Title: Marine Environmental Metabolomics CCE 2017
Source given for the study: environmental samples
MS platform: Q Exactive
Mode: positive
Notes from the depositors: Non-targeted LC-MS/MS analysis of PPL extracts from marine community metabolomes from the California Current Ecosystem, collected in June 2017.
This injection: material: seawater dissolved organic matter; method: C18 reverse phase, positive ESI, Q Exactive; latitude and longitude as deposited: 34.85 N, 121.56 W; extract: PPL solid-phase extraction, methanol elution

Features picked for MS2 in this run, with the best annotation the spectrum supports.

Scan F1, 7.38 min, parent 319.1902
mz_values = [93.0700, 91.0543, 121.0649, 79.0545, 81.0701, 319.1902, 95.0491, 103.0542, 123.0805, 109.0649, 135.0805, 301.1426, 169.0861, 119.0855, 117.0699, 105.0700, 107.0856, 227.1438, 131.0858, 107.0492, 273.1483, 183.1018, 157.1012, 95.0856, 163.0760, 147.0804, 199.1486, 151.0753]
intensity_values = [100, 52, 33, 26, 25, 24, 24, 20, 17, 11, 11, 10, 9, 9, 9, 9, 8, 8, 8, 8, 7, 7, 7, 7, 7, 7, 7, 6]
The ion is C19H27O4+. Estimated probability 1.00.
Annotated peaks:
- 79.0545: C6H7+
- 81.0701: C6H9+
- 91.0543: C7H7+
- 93.0700: C7H9+
- 95.0491: C6H7O+
- 95.0856: C7H11+
- 103.0542: C8H7+
- 105.0700: C8H9+
- 107.0492: C7H7O+
- 107.0856: C8H11+
- 109.0649: C7H9O+
- 117.0699: C9H9+
- 119.0855: C9H11+
- 121.0649: C8H9O+
- 123.0805: C8H11O+
- 131.0858: C10H11+
- 135.0805: C9H11O+
- 147.0804: C10H11O+
- 151.0753: C9H11O2+
- 157.1012: C12H13+
- 163.0760: C10H11O2+
- 169.0861: C9H13O3+
- 183.1018: C10H15O3+
- 199.1486: C15H19+
- 227.1438: C16H19O+ (loss of C3H8O3)
- 273.1483: C17H21O3+ (loss of C2H6O)
- 319.1902: C19H27O4+ precursor

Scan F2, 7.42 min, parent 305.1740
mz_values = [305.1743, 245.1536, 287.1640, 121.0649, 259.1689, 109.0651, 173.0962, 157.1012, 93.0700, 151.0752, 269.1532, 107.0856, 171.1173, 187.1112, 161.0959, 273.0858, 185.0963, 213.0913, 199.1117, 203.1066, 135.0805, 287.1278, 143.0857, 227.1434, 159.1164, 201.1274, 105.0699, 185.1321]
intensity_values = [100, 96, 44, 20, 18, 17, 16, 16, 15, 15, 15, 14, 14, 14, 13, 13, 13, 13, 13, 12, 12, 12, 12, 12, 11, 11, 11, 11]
The ion is C18H25O4+. Estimated probability 0.98.
Annotated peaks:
- 93.0700: C7H9+
- 105.0699: C8H9+
- 107.0856: C8H11+
- 109.0651: C7H9O+
- 121.0649: C8H9O+
- 135.0805: C9H11O+
- 143.0857: C11H11+
- 151.0752: C9H11O2+
- 157.1012: C12H13+
- 159.1164: C12H15+
- 161.0959: C11H13O+
- 171.1173: C13H15+
- 173.0962: C12H13O+
- 185.0963: C13H13O+
- 185.1321: C14H17+
- 187.1112: C13H15O+
- 199.1117: C14H15O+
- 201.1274: C14H17O+
- 203.1066: C13H15O2+
- 227.1434: C16H19O+ (loss of C2H6O3)
- 245.1536: C16H21O2+ (loss of C2H4O2)
- 259.1689: C17H23O2+ (loss of CH2O2)
- 269.1532: C18H21O2+ (loss of 2 H2O)
- 287.1640: C18H23O3+ (loss of H2O)
- 305.1743: C18H25O4+ precursor

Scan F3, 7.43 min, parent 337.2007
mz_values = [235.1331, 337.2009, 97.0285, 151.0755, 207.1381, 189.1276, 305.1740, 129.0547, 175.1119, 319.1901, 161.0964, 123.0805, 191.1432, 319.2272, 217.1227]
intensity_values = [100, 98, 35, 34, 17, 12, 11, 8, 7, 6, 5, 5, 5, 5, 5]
Ion C19H29O5+, likely [M+H]+ of C19H28O5; structure open. Estimated probability 0.83.
Annotated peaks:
- 97.0285: C5H5O2+
- 123.0805: C8H11O+
- 129.0547: C6H9O3+
- 151.0755: C9H11O2+
- 161.0964: C11H13O+
- 175.1119: C12H15O+
- 189.1276: C13H17O+
- 191.1432: C13H19O+
- 207.1381: C13H19O2+
- 217.1227: C14H17O2+
- 235.1331: C14H19O3+
- 305.1740: C18H25O4+ (loss of CH4O)
- 319.1901: C19H27O4+ (loss of H2O)
- 337.2009: C19H29O5+ precursor

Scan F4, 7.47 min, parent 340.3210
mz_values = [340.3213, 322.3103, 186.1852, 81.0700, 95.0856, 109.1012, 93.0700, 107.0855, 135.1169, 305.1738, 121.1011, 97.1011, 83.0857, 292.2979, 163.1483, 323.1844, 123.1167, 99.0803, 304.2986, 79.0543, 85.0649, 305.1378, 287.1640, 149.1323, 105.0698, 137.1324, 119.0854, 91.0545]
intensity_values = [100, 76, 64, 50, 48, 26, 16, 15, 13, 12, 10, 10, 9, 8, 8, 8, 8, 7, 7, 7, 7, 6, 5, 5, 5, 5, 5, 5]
Ion formula probably C21H42NO2+. Estimated probability 0.79.
Annotated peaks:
- 79.0543: C6H7+
- 81.0700: C6H9+
- 83.0857: C6H11+
- 85.0649: C5H9O+
- 91.0545: C7H7+
- 93.0700: C7H9+
- 95.0856: C7H11+
- 97.1011: C7H13+
- 99.0803: C6H11O+
- 105.0698: C8H9+
- 107.0855: C8H11+
- 109.1012: C8H13+
- 119.0854: C9H11+
- 121.1011: C9H13+
- 123.1167: C9H15+
- 135.1169: C10H15+
- 137.1324: C10H17+
- 149.1323: C11H17+
- 163.1483: C12H19+
- 186.1852: C11H24NO+
- 322.3103: C21H40NO+ (loss of H2O)
- 340.3213: C21H42NO2+ precursor

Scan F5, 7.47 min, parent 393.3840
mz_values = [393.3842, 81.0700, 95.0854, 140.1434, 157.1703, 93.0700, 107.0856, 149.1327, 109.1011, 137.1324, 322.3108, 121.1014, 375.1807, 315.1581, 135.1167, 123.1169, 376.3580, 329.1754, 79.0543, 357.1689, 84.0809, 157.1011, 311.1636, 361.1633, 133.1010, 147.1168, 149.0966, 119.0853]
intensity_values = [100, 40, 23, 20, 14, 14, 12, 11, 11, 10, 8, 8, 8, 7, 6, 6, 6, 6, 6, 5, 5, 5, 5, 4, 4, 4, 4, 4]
The ion is C25H49N2O+. Likely class: Prenol lipids. Estimated probability 0.98.
Annotated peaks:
- 79.0543: C6H7+
- 81.0700: C6H9+
- 84.0809: C5H10N+
- 93.0700: C7H9+
- 95.0854: C7H11+
- 107.0856: C8H11+
- 109.1011: C8H13+
- 119.0853: C9H11+
- 121.1014: C9H13+
- 123.1169: C9H15+
- 135.1167: C10H15+
- 137.1324: C10H17+
- 140.1434: C9H18N+
- 147.1168: C11H15+
- 149.0966: C10H13O+
- 149.1327: C11H17+
- 157.1011: C12H13+
- 157.1703: C9H21N2+
- 322.3108: C21H40NO+ (loss of C4H9N)
- 376.3580: C25H46NO+ (loss of NH3)
- 393.3842: C25H49N2O+ precursor

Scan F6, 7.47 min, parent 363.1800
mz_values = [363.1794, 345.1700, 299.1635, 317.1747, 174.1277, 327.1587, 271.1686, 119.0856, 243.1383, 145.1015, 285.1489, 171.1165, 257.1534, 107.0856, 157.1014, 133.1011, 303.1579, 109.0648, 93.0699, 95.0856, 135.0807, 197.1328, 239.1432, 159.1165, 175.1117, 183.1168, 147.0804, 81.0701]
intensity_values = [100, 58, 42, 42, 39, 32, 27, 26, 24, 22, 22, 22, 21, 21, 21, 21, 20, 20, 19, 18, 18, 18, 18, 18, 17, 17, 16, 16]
Ion C20H27O6+, likely [M+H]+ of C20H26O6; structure open. Likely class: Prenol lipids. Estimated probability 0.84.
Annotated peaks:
- 81.0701: C6H9+
- 93.0699: C7H9+
- 95.0856: C7H11+
- 107.0856: C8H11+
- 109.0648: C7H9O+
- 119.0856: C9H11+
- 135.0807: C9H11O+
- 147.0804: C10H11O+
- 157.1014: C12H13+
- 159.1165: C12H15+
- 171.1165: C13H15+
- 175.1117: C12H15O+
- 183.1168: C14H15+
- 197.1328: C15H17+
- 239.1432: C17H19O+
- 243.1383: C16H19O2+
- 257.1534: C17H21O2+
- 271.1686: C18H23O2+ (loss of C2H4O4)
- 285.1489: C18H21O3+ (loss of C2H6O3)
- 299.1635: C19H23O3+ (loss of CH2O2 + H2O)
- 317.1747: C19H25O4+ (loss of CH2O2)
- 327.1587: C20H23O4+ (loss of 2 H2O)
- 345.1700: C20H25O5+ (loss of H2O)
- 363.1794: C20H27O6+ precursor

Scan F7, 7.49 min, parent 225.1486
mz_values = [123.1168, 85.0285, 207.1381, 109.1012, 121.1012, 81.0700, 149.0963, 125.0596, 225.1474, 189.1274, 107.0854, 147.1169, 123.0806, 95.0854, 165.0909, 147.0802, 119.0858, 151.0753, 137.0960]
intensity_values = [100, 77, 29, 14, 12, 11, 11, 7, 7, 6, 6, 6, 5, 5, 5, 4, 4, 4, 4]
The ion is C13H21O3+. Estimated probability 1.00.
Annotated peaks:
- 81.0700: C6H9+
- 85.0285: C4H5O2+
- 95.0854: C7H11+
- 107.0854: C8H11+
- 109.1012: C8H13+
- 119.0858: C9H11+
- 121.1012: C9H13+
- 123.0806: C8H11O+
- 123.1168: C9H15+
- 125.0596: C7H9O2+
- 137.0960: C9H13O+ (loss of C4H8O2)
- 147.0802: C10H11O+ (loss of C3H10O2)
- 147.1169: C11H15+ (loss of C2H6O3)
- 149.0963: C10H13O+ (loss of C3H8O2)
- 151.0753: C9H11O2+ (loss of C4H10O)
- 165.0909: C10H13O2+ (loss of C3H8O)
- 189.1274: C13H17O+ (loss of 2 H2O)
- 207.1381: C13H19O2+ (loss of H2O)
- 225.1474: C13H21O3+ precursor

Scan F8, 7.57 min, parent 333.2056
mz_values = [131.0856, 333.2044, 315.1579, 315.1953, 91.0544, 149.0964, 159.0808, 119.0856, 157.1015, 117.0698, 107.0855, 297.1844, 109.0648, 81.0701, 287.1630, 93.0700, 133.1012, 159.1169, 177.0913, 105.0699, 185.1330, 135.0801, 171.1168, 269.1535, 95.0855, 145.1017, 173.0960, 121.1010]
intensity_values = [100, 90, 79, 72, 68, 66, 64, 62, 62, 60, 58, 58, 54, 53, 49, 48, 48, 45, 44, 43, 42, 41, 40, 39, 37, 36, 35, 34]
The ion is C20H29O4+. Estimated probability 1.00.
Annotated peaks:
- 81.0701: C6H9+
- 91.0544: C7H7+
- 93.0700: C7H9+
- 95.0855: C7H11+
- 105.0699: C8H9+
- 107.0855: C8H11+
- 109.0648: C7H9O+
- 117.0698: C9H9+
- 119.0856: C9H11+
- 121.1010: C9H13+
- 131.0856: C10H11+
- 135.0801: C9H11O+
- 149.0964: C10H13O+
- 157.1015: C12H13+
- 159.0808: C11H11O+
- 159.1169: C12H15+
- 171.1168: C13H15+
- 173.0960: C12H13O+
- 177.0913: C11H13O2+
- 185.1330: C14H17+
- 269.1535: C18H21O2+ (loss of C2H8O2)
- 297.1844: C20H25O2+ (loss of 2 H2O)
- 315.1953: C20H27O3+ (loss of H2O)
- 333.2044: C20H29O4+ precursor
